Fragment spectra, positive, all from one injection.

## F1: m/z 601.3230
mz[227.1282]=100 [C12H19O4+];mz[123.0806]=65 [C8H11O+];mz[125.0962]=60 [C8H13O+];mz[189.1124]=58 [C9H17O4+];mz[413.2174]=44 [C21H33O8+];mz[97.1014]=38 [C7H13+];mz[397.2221]=29 [C21H33O7+];mz[153.0913]=28 [C9H13O2+];mz[81.0702]=25 [C6H9+];mz[95.0857]=22 [C7H11+];mz[187.0967]=20 [C9H15O4+];mz[141.0912]=17 [C8H13O2+];mz[79.0545]=14 [C6H7+];mz[107.0857]=13 [C8H11+];mz[83.0858]=12 [C6H11+];mz[171.1018]=11 [C9H15O3+];mz[583.3112]=11 [C30H47O11+ (loss of H2O)];mz[55.0549]=10 [C4H7+]
Interpretation: C30H49O12+; most likely C30H48O12 as [M+H]+. No structure assigned. tR 4.6 min.

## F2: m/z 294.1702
mz[294.1705]=100 [C16H24NO4+ precursor];mz[196.0970]=54 [C10H14NO3+ (loss of C6H10O)];mz[71.0859]=10 [C5H11+];mz[180.0658]=5 [C9H10NO3+];mz[167.0580]=4;mz[99.0806]=4 [C6H11O+];mz[166.0501]=3 [C8H8NO3+]
Interpretation: Composition C16H24NO4+; not identified further. tR 4.6 min.

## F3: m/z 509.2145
mz[509.2143]=100 [C27H34NaO8+ precursor];mz[125.0962]=22 [C8H13O+];mz[107.0858]=19 [C8H11+];mz[95.0856]=17 [C7H11+];mz[81.0702]=17 [C6H9+];mz[93.0702]=15 [C7H9+];mz[109.1012]=13 [C8H13+];mz[97.1014]=13 [C7H13+];mz[121.1014]=12 [C9H13+];mz[83.0858]=12 [C6H11+];mz[119.0856]=11 [C9H11+];mz[69.0703]=11 [C5H9+];mz[99.0441]=11 [C5H7O2+];mz[147.1167]=11 [C11H15+];mz[163.1120]=11 [C11H15O+];mz[127.1116]=10 [C8H15O+];mz[111.0808]=10 [C7H11O+];mz[133.1013]=10 [C10H13+]
Interpretation: C27H34NaO8+ fits the precursor and fragments; [M+Na]+ of C27H34O8. Structure not assigned. tR 4.7 min.

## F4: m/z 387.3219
mz[115.0868]=100 [C5H11N2O+];mz[70.0655]=25 [C4H8N+];mz[341.1310]=23;mz[172.9430]=20;mz[190.9535]=16;mz[369.3118]=10 [C21H41N2O3+ (loss of H2O)];mz[116.0708]=10 [C5H10NO2+];mz[125.0963]=10 [C8H13O+];mz[97.1013]=9 [C7H13+];mz[189.1123]=9 [C9H17O4+];mz[351.3013]=9 [C21H39N2O2+ (loss of 2 H2O)];mz[323.1202]=6;mz[154.9323]=5;mz[387.3195]=5 [C21H43N2O4+ precursor];mz[55.0548]=4 [C4H7+];mz[83.0858]=4 [C6H11+]
Interpretation: Composition C21H43N2O4+; not identified further. Class: Carboxylic acids and derivatives. tR 4.7 min.

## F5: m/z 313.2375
mz[295.2263]=100 [C18H31O3+ (loss of H2O)];mz[57.0705]=93 [C4H9+];mz[95.0857]=81 [C7H11+];mz[277.2171]=73 [C18H29O2+ (loss of 2 H2O)];mz[81.0702]=66 [C6H9+];mz[67.0547]=60 [C5H7+];mz[97.1014]=59 [C7H13+];mz[125.0963]=59 [C8H13O+];mz[83.0858]=56 [C6H11+];mz[113.0962]=54 [C7H13O+];mz[109.1015]=53 [C8H13+];mz[69.0704]=51 [C5H9+];mz[93.0701]=50 [C7H9+];mz[127.1119]=43 [C8H15O+];mz[179.1435]=42 [C12H19O+];mz[107.0858]=40 [C8H11+];mz[85.1015]=38 [C6H13+];mz[71.0859]=35 [C5H11+]
Interpretation: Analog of FA 18:3;O; mass difference +18.0106, +H2O. That gives C18H33O4+. Treat the relationship as a lead only. tR 4.8 min.

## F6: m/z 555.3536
mz[125.0963]=100 [C8H13O+];mz[227.1281]=87 [C12H19O4+];mz[97.1013]=86 [C7H13+];mz[293.2115]=84 [C18H29O3+];mz[189.1122]=76 [C9H17O4+];mz[107.0857]=40 [C8H11+];mz[109.1015]=40 [C8H13+];mz[83.0857]=40 [C6H11+];mz[245.1387]=39 [C12H21O5+];mz[67.0547]=38 [C5H7+];mz[55.0548]=33 [C4H7+];mz[99.0806]=30 [C6H11O+];mz[95.0856]=30 [C7H11+];mz[275.2010]=29 [C18H27O2+];mz[81.0701]=28 [C6H9+];mz[399.2388]=27 [C21H35O7+];mz[71.0860]=26 [C5H11+];mz[93.0702]=25 [C7H9+]
Interpretation: Best ion formula, uncertain: C30H51O9+. tR 4.6 min.

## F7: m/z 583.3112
mz[123.0806]=100 [C8H11O+];mz[125.0963]=93 [C8H13O+];mz[189.1124]=73 [C9H17O4+];mz[97.1013]=66 [C7H13+];mz[227.1282]=65 [C12H19O4+];mz[153.0912]=51 [C9H13O2+];mz[95.0857]=48 [C7H11+];mz[81.0701]=36 [C6H9+];mz[583.3085]=27 [C30H47O11+ precursor];mz[107.0856]=26 [C8H11+];mz[79.0546]=25 [C6H7+];mz[141.0914]=24 [C8H13O2+];mz[83.0857]=24 [C6H11+];mz[151.0757]=23 [C9H11O2+];mz[397.2225]=19 [C21H33O7+];mz[99.0440]=18 [C5H7O2+];mz[395.2051]=18;mz[93.0700]=18 [C7H9+]
Interpretation: Composition C30H47O11+; not identified further. This ion alone may not settle the call. tR 4.6 min.

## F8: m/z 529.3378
mz[125.0962]=100 [C8H13O+];mz[97.1014]=71 [C7H13+];mz[189.1125]=59 [C9H17O4+];mz[107.0857]=31 [C8H11+];mz[529.3412]=30 [C28H49O9+ precursor];mz[55.0548]=28 [C4H7+];mz[83.0858]=26 [C6H11+];mz[143.1073]=22 [C8H15O2+];mz[369.2285]=20 [C20H33O6+];mz[81.0702]=20 [C6H9+];mz[67.0547]=19 [C5H7+];mz[123.0808]=18 [C8H11O+];mz[153.0909]=18 [C9H13O2+];mz[227.1289]=17 [C12H19O4+];mz[95.0857]=16 [C7H11+];mz[79.0545]=13 [C6H7+];mz[109.1013]=13 [C8H13+];mz[99.0444]=13 [C5H7O2+]
Interpretation: Best ion formula, uncertain: C28H49O9+. This ion alone may not settle the call. tR 4.6 min.

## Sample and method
Sample origin: Homo sapiens
Acquired on: Q Exactive
Extract: methanol-water (4:1)
Clinical group: Staphylococcus aureus device infection
Method: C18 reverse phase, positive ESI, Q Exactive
Material: saliva swab
Time: day 25
Treatment: bacteriophage therapy with antibiotics
Project: Bacteriophage
Keywords: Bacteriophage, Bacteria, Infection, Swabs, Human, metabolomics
